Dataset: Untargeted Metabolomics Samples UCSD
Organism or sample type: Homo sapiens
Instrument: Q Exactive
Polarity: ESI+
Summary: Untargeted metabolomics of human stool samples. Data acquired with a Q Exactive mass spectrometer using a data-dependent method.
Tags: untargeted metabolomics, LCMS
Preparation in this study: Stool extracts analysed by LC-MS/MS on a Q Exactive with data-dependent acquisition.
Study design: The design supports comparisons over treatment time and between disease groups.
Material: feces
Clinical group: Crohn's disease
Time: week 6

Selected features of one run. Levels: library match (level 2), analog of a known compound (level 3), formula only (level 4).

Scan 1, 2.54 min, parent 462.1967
69.0337,4
81.0336,3 <C5H5O+>
85.0284,71 <C4H5O2+>
97.0284,15 <C5H5O2+>
99.0440,12 <C5H7O2+>
103.0389,85 <C4H7O3+>
104.0422,4
109.0284,11 <C6H5O2+>
121.0649,7 <C8H9O+>
127.0391,100 <C6H7O3+>
128.0424,6
145.0496,64 <C6H9O4+>
146.0530,4
163.0600,42 <C6H11O5+>
187.0602,6
271.0810,5
289.0915,4
307.1021,7
Result: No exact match. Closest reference: 2-(hydroxymethyl)-6-[[3,4,5-trihydroxy-6-(4-prop-2-enylphenoxy)oxan-2-yl]methoxy]oxane-3,4,5-triol, C=CCc1ccc(OC2OC(COC3OC(CO)C(O)C(O)C3O)C(O)C(O)C2O)cc1 ([M+NH4]+ 476.2126), shifted by -14.0157 (-CH2). So [M+NH4]+ of C20H28O11. The link is tentative.

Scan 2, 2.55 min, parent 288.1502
70.0654,2 <C4H8N+>
86.0965,1 <C5H12N+>
90.9766,4
107.0856,1 <C8H11+>
169.0860,1
203.0624,1 <C11H8FN2O+>
204.0699,1
205.0769,2 <C11H10FN2O+>
215.0813,1
220.9338,1
231.0927,3 <C13H12FN2O+>
245.1082,15 <C14H14FN2O+>
246.1119,2
250.1850,1
261.0785,1
268.1444,6 <C16H18N3O+>
269.1478,1
288.1504,100 <precursor>
Result: Composition C16H19FN3O+; not identified further. Likely class: Quinolines and derivatives. Possibly formed in the source. Estimated probability 0.97.

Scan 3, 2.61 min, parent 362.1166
85.0285,26 <C4H5O2+>
86.0965,12 <C5H12N+>
116.0708,13 <C5H10NO2+>
120.0810,12 <C8H10N+>
144.1021,32 <C7H14NO2+>
149.0711,100 <C8H9N2O+>
150.0743,40
162.1126,12
163.0389,11 <C9H7O3+>
196.0430,14 <C9H10NO2S+>
202.1265,10
203.1219,11
212.0376,16 <C9H10NO3S+>
213.0412,19 <C12H7NO3+•>
214.0527,13
328.1249,12
344.1063,50 <C17H18N3O3S+>
362.1164,34 <precursor>
Result: Likely formula C17H19N3O4S ([M+H]+, ion C17H20N3O4S+). Likely class: Benzimidazoles. Estimated probability 0.95.
Structure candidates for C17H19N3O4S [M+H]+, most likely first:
13% 5-hydroxyomeprazole, COc1ccc2nc([S+]([O-])Cc3ncc(CO)c(OC)c3C)[nH]c2c1
5% COc1ccc2nc(SCc3ncc(CO)c(OC)c3CO)[nH]c2c1 (in silico)
82% other

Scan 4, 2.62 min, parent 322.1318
70.0655,16 <C4H8N+>
84.0810,16 <C5H10N+>
97.0109,21 <C5H5S+>
109.1015,17 <C8H13+>
120.0810,35 <C8H10N+>
132.0121,17 <C4H6NO2S+>
137.0966,24 <C9H13O+>
155.1068,15 <C9H15O2+>
195.0846,18 <C11H15OS+>
212.1104,33 <C11H18NOS+>
213.0949,23 <C11H17O2S+>
240.1051,72 <C12H18NO2S+>
258.1157,100 <C12H20NO3S+>
259.0995,60 <C12H19O4S+>
276.1272,18 <C12H22NO4S+>
277.1186,19
286.1108,19 <C13H20NO4S+>
322.1319,43 <precursor>
Result: Likely formula C13H23NO6S ([M+H]+, ion C13H24NO6S+). Likely class: Carboxylic acids and derivatives. Estimated probability 0.95.

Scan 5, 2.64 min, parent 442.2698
72.0810,49 <C4H10N+>
107.0491,14 <C7H7O+>
112.1122,4
149.0599,5 <C9H9O2+>
205.1336,17 <C12H17N2O+>
206.1177,100 <C12H16NO2+>
207.1211,13
220.1332,8 <C13H18NO2+>
223.1440,3
276.2069,7 <C16H26N3O+>
277.1909,8 <C16H25N2O2+>
294.2176,6 <C16H28N3O2+>
425.2429,4 <C25H33N2O4+>
442.2698,39 <precursor>
Result: Likely formula C25H35N3O4 ([M+H]+, ion C25H36N3O4+). Likely class: Phenols. Estimated probability 0.96.
Structure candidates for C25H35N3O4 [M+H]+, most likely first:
17% NCCCCN(CCCNC(=O)CCc1ccc(O)cc1)C(=O)CCc1ccc(O)cc1 (in silico)
3% O=C(CCc1ccc(O)cc1)NCCCCNCCCNC(=O)CCc1ccc(O)cc1 (in silico)
80% other

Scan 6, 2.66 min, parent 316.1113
86.0964,4 <C5H12N+>
93.0698,3
120.0809,22 <C8H10N+>
135.0555,35 <C7H7N2O+>
136.0589,3
136.0759,8 <C8H10NO+>
149.0712,6 <C8H9N2O+>
150.0914,15 <C9H12NO+>
151.0993,11 <C9H13NO+•>
157.1335,4
158.1175,7
168.0479,6 <C8H10NOS+>
168.1019,36 <C9H14NO2+>
169.1052,3
182.0637,99 <C9H12NOS+>
183.0672,10
283.1314,18 <C16H17N3O2+•>
316.1113,100 <precursor>
Result: Composition C16H18N3O2S+; not identified further. Likely class: Benzimidazoles. Estimated probability 1.00.

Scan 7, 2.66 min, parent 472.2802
72.0810,100 <C4H10N+>
100.0757,6 <C5H10NO+>
107.0491,13 <C7H7O+>
112.1121,9 <C7H14N+>
137.0600,25 <C8H9O2+>
179.0704,9 <C10H11O3+>
205.1337,15 <C12H17N2O+>
206.1177,83 <C12H16NO2+>
207.1211,12
220.1331,7 <C13H18NO2+>
235.1440,19 <C13H19N2O2+>
236.1281,93 <C13H18NO3+>
237.1314,13
250.1437,5 <C14H20NO3+>
277.1910,7 <C16H25N2O2+>
306.2175,6 <C17H28N3O2+>
307.2017,6 <C17H27N2O3+>
472.2804,40 <precursor>
Result: Likely formula C26H37N3O5 ([M+H]+, ion C26H38N3O5+). Likely class: Phenols. Estimated probability 0.94.
Structure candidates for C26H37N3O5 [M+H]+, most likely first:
12% COc1cc(CCC(=O)NCCCN(CCCCN)C(=O)CCc2ccc(O)cc2)ccc1O (in silico)
5% COc1cc(CCC(=O)N(CCCCN)CCCNC(=O)CCc2ccc(O)cc2)ccc1O (in silico)
83% other

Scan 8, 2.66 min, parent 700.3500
70.0654,56 <C4H8N+>
86.0965,12 <C5H12N+>
87.0555,4
102.0550,5 <C4H8NO2+>
115.0504,9 <C4H7N2O2+>
130.0502,4
132.1020,5 <C6H14NO2+>
181.0978,4
183.1133,3
183.1497,3
201.1236,21 <C9H17N2O3+>
229.1184,8 <C10H17N2O4+>
229.1546,100 <C11H21N2O3+>
230.1581,12
244.0929,7 <C9H14N3O5+>
256.1296,4 <C11H18N3O4+>
343.1619,5 <C14H23N4O6+>
472.2045,3
Result: Likely formula C30H49N7O12 ([M+H]+, ion C30H50N7O12+). Likely class: Polypeptides. Estimated probability 0.96.

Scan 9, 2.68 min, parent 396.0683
93.0699,6 <C7H9+>
120.0810,29 <C8H10N+>
135.0554,19 <C7H7N2O+>
147.0919,12 <C9H11N2+>
150.0916,11 <C9H12NO+>
151.0992,10
159.0916,12 <C10H11N2+>
168.1019,41 <C9H14NO2+>
173.1075,9 <C11H13N2+>
182.0636,100 <C9H12NOS+>
183.0670,8
283.1308,16 <C16H17N3O2+•>
316.1111,94 <C16H18N3O2S+>
317.1144,21
335.1227,8
354.1219,7
378.1286,7
396.0677,28 <precursor>
Result: Likely formula C16H17N3O5S2 ([M+H]+, ion C16H18N3O5S2+). Estimated probability 0.92.
Structure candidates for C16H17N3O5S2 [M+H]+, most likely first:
22% COc1c(C)cnc(CSc2nc3ccc(OS(=O)(=O)O)cc3[nH]2)c1C (in silico)
78% other

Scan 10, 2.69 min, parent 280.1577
55.0547,4 <C4H7+>
57.0704,3
67.0545,43 <C5H7+>
69.0702,4 <C5H9+>
71.0494,4
81.0700,100 <C6H9+>
82.0734,5
83.0856,4
85.0648,7 <C5H9O+>
99.0804,7 <C6H11O+>
122.0271,11 <C3H8NO2S+>
123.1169,61 <C9H15+>
124.1202,7
141.1276,11 <C9H17O+>
159.1379,21 <C9H19O2+>
162.0550,19
263.1306,6 <C12H23O4S+>
280.1561,6 <precursor>
Result: Composition C12H26NO4S+; not identified further. Likely class: Carboxylic acids and derivatives. Estimated probability 0.96.

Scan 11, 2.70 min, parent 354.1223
60.0812,2 <C3H10N+>
70.0653,2 <C4H8N+>
81.0700,2 <C6H9+>
82.0652,2 <C5H8N+>
84.0808,7 <C5H10N+>
85.0285,5 <C4H5O2+>
89.0596,2
121.1012,2 <C9H13+>
130.0865,2 <C6H12NO2+>
141.1277,2
149.0961,7 <C10H13O+>
198.0586,3 <C12H7FN2+•>
213.1124,12 <C12H16NNaO+•>
216.0689,8
236.0917,2 <C13H13N2NaO+•>
247.0419,4
309.2165,2
354.1221,100 <precursor>
Result: Likely formula C17H18FN3O3 ([M+Na]+, ion C17H18FN3NaO3+). Likely class: Quinolines and derivatives. Another ion of the same compound would help confirm this. Estimated probability 0.93.

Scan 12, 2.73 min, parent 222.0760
113.9638,2
141.9589,5
155.9749,2
159.9694,2
162.0549,100 <C9H8NO2+>
163.0583,11
190.0500,10 <C10H8NO3+>
200.9728,2
222.0760,4 <precursor>
Result: Likely formula C11H11NO4 ([M+H]+, ion C11H12NO4+). Estimated probability 0.96.
Structure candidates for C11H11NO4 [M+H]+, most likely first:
12% Methyl 5-hydroxyoxindole-3-acetate, COC(=O)CC1C(=O)Nc2ccc(O)cc21
88% other

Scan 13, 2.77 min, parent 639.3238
70.0654,15 <C4H8N+>
86.0965,25 <C5H12N+>
116.0707,100 <C5H10NO2+>
120.0809,58 <C8H10N+>
187.1441,15 <C9H19N2O2+>
218.1022,18 <C9H16NO5+>
221.1284,23 <C12H17N2O2+>
251.1391,34 <C13H19N2O3+>
263.1389,76 <C14H19N2O3+>
264.1422,15
265.1545,42 <C14H21N2O3+>
279.1341,26 <C14H19N2O4+>
293.1494,23 <C15H21N2O4+>
295.1652,65 <C15H23N2O4+>
313.1758,24 <C15H25N2O5+>
323.1604,33 <C16H23N2O5+>
331.1860,22 <C15H27N2O6+>
341.1706,15 <C16H25N2O6+>
Result: Likely formula C30H46N4O11 ([M+H]+, ion C30H47N4O11+). Likely class: Carboxylic acids and derivatives. Estimated probability 0.96.
Structure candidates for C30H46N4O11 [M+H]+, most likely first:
18% CC(C)CC(NC(=O)C(NCC(=O)C(O)C(O)C(O)CO)C(C)O)C(=O)NC(Cc1ccccc1)C(=O)N1CCCC1C(=O)O (in silico)
82% other

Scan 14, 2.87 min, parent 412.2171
69.0337,5 <C4H5O+>
70.0656,3
81.0339,3
85.0284,72 <C4H5O2+>
97.0283,11 <C5H5O2+>
99.0440,14 <C5H7O2+>
103.0389,81 <C4H7O3+>
104.0426,3
109.0284,10 <C6H5O2+>
127.0391,100 <C6H7O3+>
128.0424,6
145.0497,58 <C6H9O4+>
146.0535,4
163.0600,40 <C6H11O5+>
187.0602,5 <C8H11O5+>
271.0811,6
289.0920,4
307.1023,6
Result: Likely formula C17H30O10 ([M+NH4]+, ion C17H34NO10+). Likely class: Saccharolipids. Estimated probability 0.99.
Structure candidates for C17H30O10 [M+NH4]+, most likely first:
24% CCCC(C)OC1OC(COC(=O)CC(C)(O)CC(=O)O)C(O)C(O)C1O
3% CC(C)CCOC1OC(COC(=O)CC(C)(O)CC(=O)O)C(O)C(O)C1O (in silico)
73% other

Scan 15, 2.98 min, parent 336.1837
81.0700,28 <C6H9+>
85.0649,13 <C5H9O+>
95.0855,40 <C7H11+>
97.0649,14 <C6H9O+>
99.0805,14 <C6H11O+>
105.0699,12 <C8H9+>
119.0857,17 <C9H11+>
122.0272,11 <C3H8NO2S+>
133.1013,22 <C10H13+>
135.1171,12 <C10H15+>
137.1328,15 <C10H17+>
161.1324,100 <C12H17+>
162.1356,11
179.1432,91 <C12H19O+>
180.1464,11
197.1539,46 <C12H21O2+>
319.1574,19 <C15H27O5S+>
336.1837,20 <precursor>
Result: Likely formula C15H29NO5S ([M+H]+, ion C15H30NO5S+). Estimated probability 0.97.

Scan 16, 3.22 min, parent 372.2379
60.0812,32 <C3H10N+>
67.0545,12 <C5H7+>
69.0701,10 <C5H9+>
81.0700,12 <C6H9+>
85.0285,73 <C4H5O2+>
93.0699,11 <C7H9+>
107.0856,11 <C8H11+>
109.1013,13 <C8H13+>
133.1013,13 <C10H13+>
135.1170,32 <C10H15+>
144.1021,14 <C7H14NO2+>
147.1170,20 <C11H15+>
153.1275,19 <C10H17O+>
183.1383,30 <C11H19O2+>
193.1228,11 <C12H17O2+>
211.1332,19 <C12H19O3+>
297.1693,13 <C16H25O5+>
372.2379,100 <precursor>
Result: Lipid: CAR 12:2;O2 (C19H33NO6, [M+H]+).

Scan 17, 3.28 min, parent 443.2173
72.0809,7 <C4H10N+>
85.0284,11 <C4H5O2+>
87.0440,6 <C4H7O2+>
89.0597,14
91.8913,7
107.0857,4 <C8H11+>
133.0859,4
137.0599,5 <C8H9O2+>
144.1020,5 <C7H14NO2+>
145.0285,23 <C9H5O2+>
147.0442,13 <C9H7O2+>
173.1325,4 <C13H17+>
177.0546,100 <C10H9O3+>
178.0584,5
250.1439,13 <C14H20NO3+>
267.1700,37 <C14H23N2O3+>
268.1733,6
400.1843,6
Result: Composition C24H31N2O6+; not identified further. Likely class: Cinnamic acids and derivatives. Estimated probability 0.98.

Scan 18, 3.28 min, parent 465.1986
69.0701,2
84.0808,4
86.0964,4 <C5H12N+>
112.0757,5 <C6H10NO+>
137.0599,15 <C8H9O2+>
138.0632,2
152.1070,4
171.0440,2
175.0754,3
203.0704,100 <C12H11O3+>
204.0736,27
205.0765,2
288.1591,80 <C17H22NO3+>
289.1625,33
290.1651,4
465.1947,4 <precursor>
Result: Likely formula C24H30N2O6 ([M+Na]+, ion C24H30N2NaO6+). Likely class: Cinnamic acids and derivatives. Another ion of the same compound would help confirm this. Estimated probability 0.91.

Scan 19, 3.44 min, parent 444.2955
60.0812,20 <C3H10N+>
67.0546,11 <C5H7+>
71.0858,18 <C5H11+>
81.0700,12 <C6H9+>
85.0284,40 <C4H5O2+>
95.0855,18 <C7H11+>
97.0649,11 <C6H9O+>
99.0804,27 <C6H11O+>
107.0855,12 <C8H11+>
109.0648,18 <C7H9O+>
109.1013,11 <C8H13+>
151.0754,13 <C9H11O2+>
159.1165,11 <C12H15+>
165.0910,49 <C10H13O2+>
223.1692,19 <C14H23O2+>
253.1065,18
426.2849,11 <C23H40NO6+>
444.2948,100 <precursor>
Result: Likely formula C23H41NO7 ([M+H]+, ion C23H42NO7+). Likely class: Fatty Acyls. Estimated probability 0.78.

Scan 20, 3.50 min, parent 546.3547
85.0284,21
93.0701,4 <C7H9+>
95.0855,4 <C7H11+>
107.0857,5 <C8H11+>
110.0713,73 <C5H8N3+>
121.1016,5 <C9H13+>
122.0275,4
130.0500,7
149.0964,4
156.0768,100 <C6H10N3O2+>
157.0804,5
205.1586,9
319.2425,4 <C24H31+>
337.2535,6 <C24H33O+>
412.2846,5
492.3238,5
528.3450,4
546.3543,21 <precursor>
Result: Tentative: His-CA (C30H47N3O6, [M+H]+), CC(CCC(=O)NC(Cc1c[nH]cn1)C(=O)O)C1CCC2C3C(O)CC4CC(O)CCC4(C)C3CC(O)C12C, or a close isomer. Could also be CC(CCC(=O)O)C1CCC2C3C(O)CC4CC(NC(Cc5cnc[nH]5)C(=O)O)CCC4(C)C3CC(O)C12C.

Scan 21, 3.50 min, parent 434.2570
67.0545,39 <C5H7+>
79.0544,31 <C6H7+>
81.0700,70 <C6H9+>
88.0393,41 <C3H6NO2+>
93.0699,53 <C7H9+>
95.0855,43 <C7H11+>
107.0856,28 <C8H11+>
109.1012,27 <C8H13+>
121.1013,64 <C9H13+>
122.0272,61 <C3H8NO2S+>
161.1325,27 <C12H17+>
204.1058,32 <C9H18NO2S+>
244.1364,44 <C12H22NO2S+>
277.2161,100 <C18H29O2+>
295.2271,27 <C18H31O3+>
316.1573,33 <C15H26NO4S+>
398.2359,83 <C21H36NO4S+>
416.2462,71 <C21H38NO5S+>
Result: Likely formula C21H39NO6S ([M+H]+, ion C21H40NO6S+). Estimated probability 0.92.

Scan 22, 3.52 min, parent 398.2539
60.0812,37 <C3H10N+>
67.0545,11 <C5H7+>
79.0544,9 <C6H7+>
81.0700,18 <C6H9+>
85.0285,100 <C4H5O2+>
93.0699,11 <C7H9+>
95.0856,8 <C7H11+>
107.0855,10 <C8H11+>
121.0648,20 <C8H9O+>
123.0804,8 <C8H11O+>
135.0806,27 <C9H11O+>
144.1021,11 <C7H14NO2+>
159.1168,10 <C12H15+>
173.1327,12 <C13H17+>
201.1275,14 <C14H17O+>
219.1378,12 <C14H19O2+>
318.1080,18
398.2537,99 <precursor>
Result: acylcarnitine; CAR 14:3;O2; C21H35NO6; [M+H]+.

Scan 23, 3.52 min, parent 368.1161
55.0547,5 <C4H7+>
69.0701,6 <C5H9+>
84.0808,8 <C5H10N+>
86.0964,8 <C5H12N+>
91.8908,10
107.0856,5 <C8H11+>
112.0758,10 <C6H10NO+>
121.1011,5 <C9H13+>
137.0602,15 <C8H9O2+>
147.0807,5 <C10H11O+>
152.1071,5 <C9H14NO+>
203.0706,100 <C12H11O3+>
204.0740,10
288.1594,78 <C17H22NO3+>
289.1630,18
349.1986,6
366.1711,5
368.1175,20 <precursor>
Result: Likely formula C17H21NO6S ([M+H]+, ion C17H22NO6S+). Estimated probability 0.97.
Structure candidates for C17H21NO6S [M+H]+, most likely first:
21% COc1cc(C=CC=CC(=O)N2CCCCC2)ccc1OS(=O)(=O)O (in silico)
79% other

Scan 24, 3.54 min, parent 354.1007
81.0699,7 <C6H9+>
84.0808,7 <C5H10N+>
85.0285,13 <C4H5O2+>
86.0965,15 <C5H12N+>
95.0856,8 <C7H11+>
107.0856,7 <C8H11+>
112.0757,7 <C6H10NO+>
123.0443,8 <C7H7O2+>
133.1014,10 <C10H13+>
152.1071,8 <C9H14NO+>
159.1169,7 <C12H15+>
161.0597,8 <C10H9O2+>
189.0549,70 <C11H9O3+>
190.0584,8
235.1689,8
274.1436,100 <C16H20NO3+>
275.1472,17
354.1004,34 <precursor>
Result: Likely formula C16H19NO6S ([M+H]+, ion C16H20NO6S+). Estimated probability 0.97.
Structure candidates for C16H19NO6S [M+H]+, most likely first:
6% O=C(C=CC=Cc1ccc(OS(=O)(=O)O)c(O)c1)N1CCCCC1 (in silico)
5% O=C(C=CC=Cc1ccc(O)c(OS(=O)(=O)O)c1)N1CCCCC1 (in silico)
89% other

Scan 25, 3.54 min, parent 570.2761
69.0338,18 <C4H5O+>
85.0285,100 <C4H5O2+>
89.0597,6 <C4H9O2+>
97.0284,71 <C5H5O2+>
107.0854,6 <C8H11+>
127.0391,62 <C6H7O3+>
133.1014,23 <C10H13+>
137.0599,6 <C8H9O2+>
145.0497,40 <C6H9O4+>
147.1171,35 <C11H15+>
162.1125,18 <C7H16NO3+>
165.1274,9 <C11H17O+>
175.1117,7 <C12H15O+>
193.1227,48 <C12H17O2+>
211.1330,28 <C12H19O3+>
229.1430,13 <C12H21O4+>
257.1282,9
373.1851,16 <C18H29O8+>
Result: Likely formula C24H40O14 ([M+NH4]+, ion C24H44NO14+). Estimated probability 0.98.

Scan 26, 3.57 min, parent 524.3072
67.0546,22 <C5H7+>
81.0700,30 <C6H9+>
93.0698,16 <C7H9+>
95.0855,18 <C7H11+>
99.0804,15 <C6H11O+>
109.1012,31 <C8H13+>
133.1015,18 <C10H13+>
135.1170,17 <C10H15+>
141.0187,18 <C6H5O4+>
149.1325,30 <C11H17+>
151.1118,15 <C10H15O+>
155.1066,46 <C9H15O2+>
159.1169,19 <C12H15+>
173.1173,62 <C9H17O3+>
195.1382,100 <C12H19O2+>
213.1486,50 <C12H21O3+>
277.2159,58 <C18H29O2+>
295.2266,42 <C18H31O3+>
Result: Likely formula C24H42O11 ([M+NH4]+, ion C24H46NO11+). Likely class: Fatty Acyls. Estimated probability 0.96.

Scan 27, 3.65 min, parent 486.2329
81.0700,19 <C6H9+>
85.0284,98 <C4H5O2+>
93.0698,22 <C7H9+>
95.0856,27 <C7H11+>
107.0854,13 <C8H11+>
137.0599,27 <C8H9O2+>
141.0184,28 <C6H5O4+>
144.1020,15
161.0598,15 <C10H9O2+>
163.0753,18 <C10H11O2+>
177.0912,98 <C11H13O2+>
178.0943,14
189.0913,19 <C12H13O2+>
247.1693,11 <C16H23O2+>
257.1535,36 <C17H21O2+>
275.1638,100 <C17H23O3+>
276.1677,21
293.1748,14 <C17H25O4+>
Result: Likely formula C23H32O10 ([M+NH4]+, ion C23H36NO10+). Estimated probability 0.92.

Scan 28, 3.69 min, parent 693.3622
81.0700,6 <C6H9+>
89.0597,9 <C4H9O2+>
121.1013,7 <C9H13+>
126.0221,51 <C2H8NO3S+>
133.1015,8 <C10H13+>
135.1169,6 <C10H15+>
147.1171,7 <C11H15+>
149.1323,6 <C11H17+>
161.1324,8 <C12H17+>
175.1483,9 <C13H19+>
189.1641,9 <C14H21+>
201.1640,17 <C15H21+>
208.0639,19 <C7H14NO4S+>
215.1792,16 <C16H23+>
321.2581,8
339.2677,12 <C24H35O+>
464.2827,100 <C26H42NO4S+>
465.2859,30
Result: Likely formula C32H53NO12S ([M+NH4]+, ion C32H57N2O12S+). Likely class: Steroids and steroid derivatives. Estimated probability 0.90.
Structure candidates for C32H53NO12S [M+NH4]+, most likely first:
14% CC(CCC(=O)NCCS(=O)(=O)O)C1CCC2C3C(O)CC4CC(OC5OC(C(=O)O)C(O)C(O)C5O)CCC4(C)C3CCC12C (in silico)
5% CC(CCC(=O)NCCS(=O)(=O)O)C1CCC2C3CC(O)C4CC(OC5OC(C(=O)O)C(O)C(O)C5O)CCC4(C)C3CCC12C
4% CC(CCC(=O)NCCS(=O)(=O)O)C1CCC2C3CCC4CC(OC5OC(C(=O)O)C(O)C(O)C5O)CCC4(C)C3CC(O)C12C
77% other

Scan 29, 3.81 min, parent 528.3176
81.0700,15 <C6H9+>
85.0648,10 <C5H9O+>
86.0964,8
89.0597,13 <C4H9O2+>
93.0699,7 <C7H9+>
111.0806,8 <C7H11O+>
133.1013,7 <C10H13+>
141.0186,10 <C6H5O4+>
161.1322,6 <C12H17+>
171.1168,6 <C13H15+>
253.1949,11 <C19H25+>
255.2113,8 <C19H27+>
281.2261,63 <C21H29+>
282.2293,14
299.2367,100 <C21H31O+>
300.2401,21
317.2472,15 <C21H33O2+>
335.2575,17 <C21H35O3+>
Result: Likely formula C27H42O9 ([M+NH4]+, ion C27H46NO9+). Likely class: Steroids and steroid derivatives. Estimated probability 0.92.
